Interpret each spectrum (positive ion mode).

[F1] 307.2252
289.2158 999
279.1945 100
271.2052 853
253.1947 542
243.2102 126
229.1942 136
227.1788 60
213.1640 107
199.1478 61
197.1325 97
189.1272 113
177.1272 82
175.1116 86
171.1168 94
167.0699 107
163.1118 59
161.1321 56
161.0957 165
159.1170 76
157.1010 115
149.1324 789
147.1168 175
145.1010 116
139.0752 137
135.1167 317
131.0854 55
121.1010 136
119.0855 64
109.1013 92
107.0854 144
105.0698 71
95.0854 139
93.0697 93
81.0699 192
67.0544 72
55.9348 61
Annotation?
C19H31O3+; most likely C19H30O3 as [M+H]+. No structure assigned. tR 5.5 min.
Peak formulas, by exact mass: 289.2158 C19H29O2+ | 279.1945 C17H27O3+ | 271.2052 C19H27O+ | 253.1947 C19H25+ | 243.2102 C18H27+ | 229.1942 C17H25+ | 227.1788 C17H23+ | 213.1640 C16H21+ | 189.1272 C13H17O+ | 177.1272 C12H17O+ | 175.1116 C12H15O+ | 167.0699 C9H11O3+ | 163.1118 C11H15O+ | 161.1321 C12H17+ | 161.0957 C11H13O+ | 159.1170 C12H15+ | 157.1010 C12H13+ | 149.1324 C11H17+ | 147.1168 C11H15+ | 145.1010 C11H13+ | 139.0752 C8H11O2+ | 135.1167 C10H15+ | 131.0854 C10H11+ | 121.1010 C9H13+ | 119.0855 C9H11+ | 109.1013 C8H13+ | 107.0854 C8H11+ | 105.0698 C8H9+ | 95.0854 C7H11+ | 93.0697 C7H9+ | 81.0699 C6H9+ | 67.0544 C5H7+

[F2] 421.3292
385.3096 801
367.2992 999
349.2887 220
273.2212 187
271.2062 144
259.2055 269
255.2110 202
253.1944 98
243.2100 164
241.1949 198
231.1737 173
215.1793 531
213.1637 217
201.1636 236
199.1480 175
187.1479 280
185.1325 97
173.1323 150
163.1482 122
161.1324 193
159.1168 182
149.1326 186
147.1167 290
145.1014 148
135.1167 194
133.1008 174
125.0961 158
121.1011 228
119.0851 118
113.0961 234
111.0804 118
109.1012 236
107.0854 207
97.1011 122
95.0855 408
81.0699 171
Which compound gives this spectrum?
The ion is C26H45O4+. Likely class: Steroids and steroid derivatives. tR 5.5 min.
Peak formulas, by exact mass: 385.3096 C26H41O2+ | 367.2992 C26H39O+ | 349.2887 C26H37+ | 273.2212 C19H29O+ | 259.2055 C18H27O+ | 243.2100 C18H27+ | 231.1737 C16H23O+ | 215.1793 C16H23+ | 213.1637 C16H21+ | 201.1636 C15H21+ | 199.1480 C15H19+ | 187.1479 C14H19+ | 185.1325 C14H17+ | 173.1323 C13H17+ | 163.1482 C12H19+ | 161.1324 C12H17+ | 159.1168 C12H15+ | 149.1326 C11H17+ | 147.1167 C11H15+ | 145.1014 C11H13+ | 135.1167 C10H15+ | 133.1008 C10H13+ | 125.0961 C8H13O+ | 121.1011 C9H13+ | 119.0851 C9H11+ | 113.0961 C7H13O+ | 111.0804 C7H11O+ | 109.1012 C8H13+ | 107.0854 C8H11+ | 97.1011 C7H13+ | 95.0855 C7H11+ | 81.0699 C6H9+

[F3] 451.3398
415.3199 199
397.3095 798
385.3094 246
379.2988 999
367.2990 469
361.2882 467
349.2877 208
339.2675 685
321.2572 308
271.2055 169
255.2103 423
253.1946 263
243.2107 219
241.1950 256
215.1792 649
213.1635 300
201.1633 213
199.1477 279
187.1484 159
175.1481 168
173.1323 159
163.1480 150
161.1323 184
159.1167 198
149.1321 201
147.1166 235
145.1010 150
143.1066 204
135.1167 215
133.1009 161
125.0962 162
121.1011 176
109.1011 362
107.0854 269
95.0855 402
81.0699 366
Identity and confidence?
The ion is C27H47O5+. Likely class: Steroids and steroid derivatives. tR 5.6 min.
Peak formulas, by exact mass: 415.3199 C27H43O3+ | 397.3095 C27H41O2+ | 385.3094 C26H41O2+ | 379.2988 C27H39O+ | 367.2990 C26H39O+ | 361.2882 C27H37+ | 349.2877 C26H37+ | 339.2675 C24H35O+ | 321.2572 C24H33+ | 243.2107 C18H27+ | 241.1950 C18H25+ | 215.1792 C16H23+ | 213.1635 C16H21+ | 201.1633 C15H21+ | 199.1477 C15H19+ | 187.1484 C14H19+ | 175.1481 C13H19+ | 173.1323 C13H17+ | 163.1480 C12H19+ | 161.1323 C12H17+ | 159.1167 C12H15+ | 149.1321 C11H17+ | 147.1166 C11H15+ | 145.1010 C11H13+ | 143.1066 C8H15O2+ | 135.1167 C10H15+ | 133.1009 C10H13+ | 125.0962 C8H13O+ | 121.1011 C9H13+ | 109.1011 C8H13+ | 107.0854 C8H11+ | 95.0855 C7H11+ | 81.0699 C6H9+

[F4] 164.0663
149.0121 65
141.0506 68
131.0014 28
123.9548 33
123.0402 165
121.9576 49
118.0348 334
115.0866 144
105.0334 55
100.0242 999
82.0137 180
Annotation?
Unknown. tR 5.6 min.

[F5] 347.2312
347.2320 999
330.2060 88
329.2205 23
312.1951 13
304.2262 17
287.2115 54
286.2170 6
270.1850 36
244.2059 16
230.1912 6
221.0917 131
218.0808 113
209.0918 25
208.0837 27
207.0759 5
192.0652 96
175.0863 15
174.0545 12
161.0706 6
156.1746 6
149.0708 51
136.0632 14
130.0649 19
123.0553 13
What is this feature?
C20H31N2O3+; most likely C20H30N2O3 as [M+H]+. No structure assigned. tR 5.6 min.
Peak formulas, by exact mass: 347.2320 precursor | 330.2060 C20H28NO3+ | 312.1951 C20H26NO2+ | 304.2262 C19H30NO2+ | 287.2115 C18H27N2O+ | 286.2170 C19H28NO+ | 270.1850 C18H24NO+ | 244.2059 C17H26N+ | 221.0917 C11H13N2O3+ | 218.0808 C12H12NO3+ | 209.0918 C10H13N2O3+ | 208.0837 C10H12N2O3+• | 207.0759 C10H11N2O3+ | 192.0652 C10H10NO3+ | 175.0863 C10H11N2O+ | 174.0545 C10H8NO2+ | 161.0706 C9H9N2O+ | 156.1746 C10H22N+ | 149.0708 C8H9N2O+ | 136.0632 C7H8N2O+• | 130.0649 C9H8N+ | 123.0553 C6H7N2O+

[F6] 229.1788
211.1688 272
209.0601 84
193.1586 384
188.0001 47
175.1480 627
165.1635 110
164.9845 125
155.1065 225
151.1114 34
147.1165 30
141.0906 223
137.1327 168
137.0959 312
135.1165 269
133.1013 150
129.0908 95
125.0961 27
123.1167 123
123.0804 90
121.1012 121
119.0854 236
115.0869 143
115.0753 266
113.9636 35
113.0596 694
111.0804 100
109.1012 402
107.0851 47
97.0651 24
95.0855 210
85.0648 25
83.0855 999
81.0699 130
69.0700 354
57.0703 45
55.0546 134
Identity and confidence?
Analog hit: 12-Hydroxy lauric acid | O=C(O)CCCCCCCCCCCO | [M+H]+ | delta +12.0000 | +C. (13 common, 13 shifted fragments) Formula C13H24O3, [M+H]+. The link is tentative. tR 5.6 min.
Peak formulas, by exact mass: 211.1688 C13H23O2+ | 193.1586 C13H21O+ | 175.1480 C13H19+ | 151.1114 C10H15O+ | 147.1165 C11H15+ | 141.0906 C8H13O2+ | 135.1165 C10H15+ | 133.1013 C10H13+ | 129.0908 C7H13O2+ | 125.0961 C8H13O+ | 123.1167 C9H15+ | 123.0804 C8H11O+ | 121.1012 C9H13+ | 119.0854 C9H11+ | 115.0753 C6H11O2+ | 113.0596 C6H9O2+ | 111.0804 C7H11O+ | 109.1012 C8H13+ | 107.0851 C8H11+ | 97.0651 C6H9O+ | 95.0855 C7H11+ | 85.0648 C5H9O+ | 83.0855 C6H11+ | 81.0699 C6H9+ | 69.0700 C5H9+ | 57.0703 C4H9+ | 55.0546 C4H7+

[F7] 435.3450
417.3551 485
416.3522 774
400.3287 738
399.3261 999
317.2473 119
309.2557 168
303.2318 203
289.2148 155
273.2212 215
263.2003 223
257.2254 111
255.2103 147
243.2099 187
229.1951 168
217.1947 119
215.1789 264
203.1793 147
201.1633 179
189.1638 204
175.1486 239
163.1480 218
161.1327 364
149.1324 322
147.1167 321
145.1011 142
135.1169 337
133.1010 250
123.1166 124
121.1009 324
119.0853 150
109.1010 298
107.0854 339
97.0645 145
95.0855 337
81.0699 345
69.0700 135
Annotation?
The ion is C27H47O4+. tR 5.7 min.
Peak formulas, by exact mass: 399.3261 C27H43O2+ | 317.2473 C21H33O2+ | 303.2318 C20H31O2+ | 273.2212 C19H29O+ | 263.2003 C17H27O2+ | 257.2254 C19H29+ | 243.2099 C18H27+ | 229.1951 C17H25+ | 217.1947 C16H25+ | 215.1789 C16H23+ | 203.1793 C15H23+ | 201.1633 C15H21+ | 189.1638 C14H21+ | 175.1486 C13H19+ | 163.1480 C12H19+ | 161.1327 C12H17+ | 149.1324 C11H17+ | 147.1167 C11H15+ | 145.1011 C11H13+ | 135.1169 C10H15+ | 133.1010 C10H13+ | 123.1166 C9H15+ | 121.1009 C9H13+ | 119.0853 C9H11+ | 109.1010 C8H13+ | 107.0854 C8H11+ | 97.0645 C6H9O+ | 95.0855 C7H11+ | 81.0699 C6H9+ | 69.0700 C5H9+
Ranked candidates for C27H46O4 [M+H]+: CC(CCC(O)C(C)C(=O)O)C1CCC2C3CCC4CC(O)CCC4(C)C3CCC12C: 0.18 | 3beta,7beta-Dihydroxy-5beta-cholestan-26-oic acid, CC(CCCC(C)C1CCC2C3C(O)CC4CC(O)CCC4(C)C3CCC12C)C(=O)O: 0.11 | 3beta,12alpha-Dihydroxy-5beta-cholestan-26-oic acid, CC(CCCC(C)C1CCC2C3CCC4CC(O)CCC4(C)C3CC(O)C12C)C(=O)O: 0.10 | other: 0.61

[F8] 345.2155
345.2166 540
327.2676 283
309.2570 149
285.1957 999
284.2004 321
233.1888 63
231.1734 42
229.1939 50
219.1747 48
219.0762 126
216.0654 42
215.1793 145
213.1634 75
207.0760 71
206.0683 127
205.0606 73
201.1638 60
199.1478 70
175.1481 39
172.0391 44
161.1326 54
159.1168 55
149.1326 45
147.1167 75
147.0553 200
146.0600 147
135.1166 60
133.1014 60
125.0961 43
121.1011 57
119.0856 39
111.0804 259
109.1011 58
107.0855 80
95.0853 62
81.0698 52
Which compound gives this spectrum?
Tentative composition C20H29N2O3+. tR 5.7 min.
Peak formulas, by exact mass: 345.2166 precursor | 285.1957 C18H25N2O+ | 284.2004 C19H26NO+ | 231.1734 C16H23O+ | 219.1747 C15H23O+ | 219.0762 C11H11N2O3+ | 216.0654 C12H10NO3+ | 215.1793 C16H23+ | 213.1634 C16H21+ | 207.0760 C10H11N2O3+ | 206.0683 C10H10N2O3+• | 205.0606 C10H9N2O3+ | 201.1638 C15H21+ | 199.1478 C15H19+ | 172.0391 C10H6NO2+ | 161.1326 C12H17+ | 159.1168 C12H15+ | 149.1326 C11H17+ | 147.1167 C11H15+ | 147.0553 C8H7N2O+ | 146.0600 C9H8NO+ | 135.1166 C10H15+ | 133.1014 C10H13+ | 125.0961 C8H13O+ | 121.1011 C9H13+ | 111.0804 C7H11O+ | 109.1011 C8H13+ | 107.0855 C8H11+ | 95.0853 C7H11+ | 81.0698 C6H9+

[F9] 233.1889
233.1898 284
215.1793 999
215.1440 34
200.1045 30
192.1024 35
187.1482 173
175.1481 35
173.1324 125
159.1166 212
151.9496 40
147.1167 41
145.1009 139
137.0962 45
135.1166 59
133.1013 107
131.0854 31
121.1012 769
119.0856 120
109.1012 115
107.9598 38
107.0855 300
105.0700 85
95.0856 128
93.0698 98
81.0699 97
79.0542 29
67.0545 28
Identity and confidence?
The ion is C16H25O+. tR 5.7 min.
Peak formulas, by exact mass: 233.1898 precursor | 215.1793 C16H23+ | 187.1482 C14H19+ | 173.1324 C13H17+ | 159.1166 C12H15+ | 147.1167 C11H15+ | 145.1009 C11H13+ | 137.0962 C9H13O+ | 135.1166 C10H15+ | 133.1013 C10H13+ | 121.1012 C9H13+ | 119.0856 C9H11+ | 109.1012 C8H13+ | 107.0855 C8H11+ | 105.0700 C8H9+ | 95.0856 C7H11+ | 93.0698 C7H9+ | 81.0699 C6H9+

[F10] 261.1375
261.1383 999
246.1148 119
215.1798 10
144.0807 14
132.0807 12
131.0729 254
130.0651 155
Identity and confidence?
The ion is C18H17N2+. Likely class: Indoles and derivatives. tR 5.7 min.
Peak formulas, by exact mass: 261.1383 precursor | 246.1148 C17H14N2+• | 144.0807 C10H10N+ | 132.0807 C9H10N+ | 131.0729 C9H9N+• | 130.0651 C9H8N+

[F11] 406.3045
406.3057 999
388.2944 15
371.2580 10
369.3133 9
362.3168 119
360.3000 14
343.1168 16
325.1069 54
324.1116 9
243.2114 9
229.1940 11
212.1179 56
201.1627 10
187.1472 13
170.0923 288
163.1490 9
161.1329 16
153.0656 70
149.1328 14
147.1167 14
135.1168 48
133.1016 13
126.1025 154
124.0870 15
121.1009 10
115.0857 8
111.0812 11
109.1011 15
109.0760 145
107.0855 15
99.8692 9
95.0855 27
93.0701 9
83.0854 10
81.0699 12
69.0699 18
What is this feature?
C23H40N3O3+; most likely C23H39N3O3 as [M+H]+. No structure assigned. Likely class: Carboxylic acids and derivatives. tR 5.7 min.
Peak formulas, by exact mass: 406.3057 precursor | 388.2944 C23H38N3O2+ | 362.3168 C22H40N3O+ | 360.3000 C22H38N3O+ | 212.1179 C13H14N3+ | 187.1472 C14H19+ | 170.0923 C7H12N3O2+ | 161.1329 C12H17+ | 153.0656 C7H9N2O2+ | 149.1328 C11H17+ | 147.1167 C11H15+ | 135.1168 C10H15+ | 133.1016 C10H13+ | 126.1025 C6H12N3+ | 124.0870 C6H10N3+ | 109.1011 C8H13+ | 109.0760 C6H9N2+ | 107.0855 C8H11+ | 95.0855 C7H11+ | 81.0699 C6H9+ | 69.0699 C5H9+

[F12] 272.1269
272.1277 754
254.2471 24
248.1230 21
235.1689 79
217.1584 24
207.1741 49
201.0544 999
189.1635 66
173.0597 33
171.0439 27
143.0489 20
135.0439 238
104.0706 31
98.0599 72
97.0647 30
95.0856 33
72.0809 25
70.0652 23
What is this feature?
The ion is C16H18NO3+. Likely class: Benzodioxoles. tR 5.8 min.
Peak formulas, by exact mass: 272.1277 precursor | 201.0544 C12H9O3+ | 135.0439 C8H7O2+ | 98.0599 C5H8NO+

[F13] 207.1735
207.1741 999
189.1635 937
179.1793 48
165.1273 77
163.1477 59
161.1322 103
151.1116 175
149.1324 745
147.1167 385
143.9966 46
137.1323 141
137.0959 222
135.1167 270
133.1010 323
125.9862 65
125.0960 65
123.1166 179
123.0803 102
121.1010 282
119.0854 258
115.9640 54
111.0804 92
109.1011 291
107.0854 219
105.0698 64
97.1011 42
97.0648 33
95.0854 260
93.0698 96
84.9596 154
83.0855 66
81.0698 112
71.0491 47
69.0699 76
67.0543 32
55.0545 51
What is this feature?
The ion is C14H23O+. tR 5.8 min.
Peak formulas, by exact mass: 207.1741 precursor | 189.1635 C14H21+ | 179.1793 C13H23+ | 165.1273 C11H17O+ | 163.1477 C12H19+ | 161.1322 C12H17+ | 151.1116 C10H15O+ | 149.1324 C11H17+ | 147.1167 C11H15+ | 137.1323 C10H17+ | 137.0959 C9H13O+ | 135.1167 C10H15+ | 133.1010 C10H13+ | 125.0960 C8H13O+ | 123.1166 C9H15+ | 123.0803 C8H11O+ | 121.1010 C9H13+ | 119.0854 C9H11+ | 111.0804 C7H11O+ | 109.1011 C8H13+ | 107.0854 C8H11+ | 105.0698 C8H9+ | 97.1011 C7H13+ | 95.0854 C7H11+ | 93.0698 C7H9+ | 83.0855 C6H11+ | 81.0698 C6H9+ | 71.0491 C4H7O+ | 69.0699 C5H9+ | 55.0545 C4H7+

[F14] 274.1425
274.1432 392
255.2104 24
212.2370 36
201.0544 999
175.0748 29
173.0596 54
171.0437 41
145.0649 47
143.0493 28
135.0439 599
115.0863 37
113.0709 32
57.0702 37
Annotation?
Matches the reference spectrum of Piperlonguminine. Formula C16H19NO3, ion [M+H]+, structure C(=CC=CC(=O)NCC(C)C)c1ccc2c(c1)OCO2. Isomers are not excluded. Compound class: Organoheterocyclic compounds / Benzodioxoles. tR 5.8 min.
Peak formulas, by exact mass: 274.1432 precursor | 201.0544 C12H9O3+ (piece *C(=O)C=CC=Cc1ccc2c(c1)OCO2) | 175.0748 C11H11O2+ (piece *C=CC=Cc1ccc2c(c1)OCO2) | 173.0596 C11H9O2+ (piece *C=CC=Cc1ccc2c(c1)OCO2) | 171.0437 C11H7O2+ | 145.0649 C10H9O+ | 143.0493 C10H7O+ | 135.0439 C8H7O2+ | 57.0702 C4H9+ (piece *CC(C)C)

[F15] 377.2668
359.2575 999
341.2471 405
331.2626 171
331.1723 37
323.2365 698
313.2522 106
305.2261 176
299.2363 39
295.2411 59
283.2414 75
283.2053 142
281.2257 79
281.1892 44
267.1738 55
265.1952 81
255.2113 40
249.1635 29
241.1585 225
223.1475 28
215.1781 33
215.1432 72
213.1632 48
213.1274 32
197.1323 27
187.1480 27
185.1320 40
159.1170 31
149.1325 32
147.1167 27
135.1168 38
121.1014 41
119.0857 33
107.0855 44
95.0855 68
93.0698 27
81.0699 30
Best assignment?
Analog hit: aphidicolin | CC1(CO)C(O)CCC2(C)C1CCC1CC3CC12CCC3(O)CO | [M+H-H2O]+ | delta +56.0262 | +C3H4O. (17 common, 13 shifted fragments) That gives C23H37O4+. Treat the relationship as a lead only. tR 5.8 min.
Peak formulas, by exact mass: 359.2575 C23H35O3+ | 341.2471 C23H33O2+ | 323.2365 C23H31O+ | 313.2522 C22H33O+ | 283.2053 C20H27O+ | 281.1892 C20H25O+ | 255.2113 C19H27+ | 215.1432 C15H19O+ | 197.1323 C15H17+ | 187.1480 C14H19+ | 185.1320 C14H17+ | 159.1170 C12H15+ | 149.1325 C11H17+ | 147.1167 C11H15+ | 135.1168 C10H15+ | 121.1014 C9H13+ | 119.0857 C9H11+ | 107.0855 C8H11+ | 95.0855 C7H11+ | 93.0698 C7H9+ | 81.0699 C6H9+

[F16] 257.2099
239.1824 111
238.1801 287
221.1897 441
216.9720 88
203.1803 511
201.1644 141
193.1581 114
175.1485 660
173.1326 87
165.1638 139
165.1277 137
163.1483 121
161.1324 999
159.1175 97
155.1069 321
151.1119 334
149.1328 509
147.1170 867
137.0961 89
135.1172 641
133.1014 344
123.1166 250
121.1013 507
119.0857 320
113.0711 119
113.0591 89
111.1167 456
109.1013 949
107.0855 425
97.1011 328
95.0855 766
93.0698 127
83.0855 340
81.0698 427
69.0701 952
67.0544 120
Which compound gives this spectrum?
The ion is C15H29O3+. tR 5.8 min.
Peak formulas, by exact mass: 221.1897 C15H25O+ | 193.1581 C13H21O+ | 175.1485 C13H19+ | 173.1326 C13H17+ | 165.1638 C12H21+ | 163.1483 C12H19+ | 161.1324 C12H17+ | 159.1175 C12H15+ | 155.1069 C9H15O2+ | 137.0961 C9H13O+ | 135.1172 C10H15+ | 133.1014 C10H13+ | 123.1166 C9H15+ | 121.1013 C9H13+ | 119.0857 C9H11+ | 113.0591 C6H9O2+ | 111.1167 C8H15+ | 109.1013 C8H13+ | 107.0855 C8H11+ | 97.1011 C7H13+ | 95.0855 C7H11+ | 93.0698 C7H9+ | 83.0855 C6H11+ | 81.0698 C6H9+ | 69.0701 C5H9+ | 67.0544 C5H7+

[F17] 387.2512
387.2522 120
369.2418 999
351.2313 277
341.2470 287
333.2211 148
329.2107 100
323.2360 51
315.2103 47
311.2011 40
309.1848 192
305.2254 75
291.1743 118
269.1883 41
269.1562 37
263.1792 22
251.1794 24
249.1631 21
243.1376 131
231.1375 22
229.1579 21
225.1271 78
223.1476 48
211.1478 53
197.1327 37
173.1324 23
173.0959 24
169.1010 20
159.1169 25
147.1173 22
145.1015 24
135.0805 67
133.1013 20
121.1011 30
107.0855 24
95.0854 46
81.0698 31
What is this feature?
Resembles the [M+H-H2O]+ spectrum of Dehydrocholic acid (CC(CCC(=O)O)C1CCC2C3C(=O)CC4CC(=O)CCC4(C)C3CC(=O)C12C, m/z 385.2373); the precursor differs by +H2. 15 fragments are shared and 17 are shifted. Ion formula C24H35O4+. Reads as two more hydrogens (a reduced form). Treat the relationship as a lead only. tR 5.8 min.
Peak formulas, by exact mass: 387.2522 precursor | 369.2418 C24H33O3+ | 351.2313 C24H31O2+ | 341.2470 C23H33O2+ | 333.2211 C24H29O+ | 323.2360 C23H31O+ | 311.2011 C21H27O2+ | 309.1848 C21H25O2+ | 305.2254 C23H29+ | 291.1743 C21H23O+ | 251.1794 C19H23+ | 243.1376 C16H19O2+ | 229.1579 C16H21O+ | 225.1271 C16H17O+ | 223.1476 C17H19+ | 211.1478 C16H19+ | 197.1327 C15H17+ | 173.1324 C13H17+ | 173.0959 C12H13O+ | 169.1010 C13H13+ | 159.1169 C12H15+ | 147.1173 C11H15+ | 145.1015 C11H13+ | 133.1013 C10H13+ | 121.1011 C9H13+ | 107.0855 C8H11+ | 95.0854 C7H11+

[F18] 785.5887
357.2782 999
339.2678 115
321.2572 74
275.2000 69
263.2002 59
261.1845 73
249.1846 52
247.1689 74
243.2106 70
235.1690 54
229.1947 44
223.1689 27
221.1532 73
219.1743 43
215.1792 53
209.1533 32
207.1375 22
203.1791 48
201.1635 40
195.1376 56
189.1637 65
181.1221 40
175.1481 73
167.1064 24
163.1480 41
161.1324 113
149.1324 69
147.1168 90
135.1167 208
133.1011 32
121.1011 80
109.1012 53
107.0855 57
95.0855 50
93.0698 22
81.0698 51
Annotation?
The ion is C48H81O8+. Likely class: Steroids and steroid derivatives. tR 5.8 min.
Peak formulas, by exact mass: 357.2782 C24H37O2+ | 339.2678 C24H35O+ | 321.2572 C24H33+ | 275.2000 C18H27O2+ | 263.2002 C17H27O2+ | 261.1845 C17H25O2+ | 249.1846 C16H25O2+ | 247.1689 C16H23O2+ | 243.2106 C18H27+ | 235.1690 C15H23O2+ | 229.1947 C17H25+ | 221.1532 C14H21O2+ | 219.1743 C15H23O+ | 215.1792 C16H23+ | 203.1791 C15H23+ | 195.1376 C12H19O2+ | 189.1637 C14H21+ | 175.1481 C13H19+ | 163.1480 C12H19+ | 161.1324 C12H17+ | 149.1324 C11H17+ | 147.1168 C11H15+ | 135.1167 C10H15+ | 121.1011 C9H13+ | 109.1012 C8H13+ | 107.0855 C8H11+ | 95.0855 C7H11+ | 81.0698 C6H9+
Ranked candidates for C24H40O4 [2M+H]+: Deoxycholic acid, CC(CCC(=O)O)C1CCC2C3CCC4CC(O)CCC4(C)C3CC(O)C12C: 0.30 | ChenoDeoxyCholic acid, CC(CCC(=O)O)C1CCC2C3C(O)CC4CC(O)CCC4(C)C3CCC12C: 0.14 | Hyodeoxycholic acid, CC(CCC(=O)O)C1CCC2C3CC(O)C4CC(O)CCC4(C)C3CCC12C: 0.07 | 1beta,3alpha-Dihydroxy-5beta-cholan-24-oic Acid, CC(CCC(=O)O)C1CCC2C3CCC4CC(O)CC(O)C4(C)C3CCC12C: 0.04 | CC(CCC(=O)O)C1CCC2C3CCC4CC(O)CCC4(C)C3C(O)CC12C: 0.04 | other: 0.41

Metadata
Sample origin: Felis chaus
Acquired on: Q Exactive
Material: feces
Method: LC-MS/MS, Q Exactive, DDA
Extract: 50% methanol
Dataset: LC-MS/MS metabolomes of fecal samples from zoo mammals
Keywords: Feces
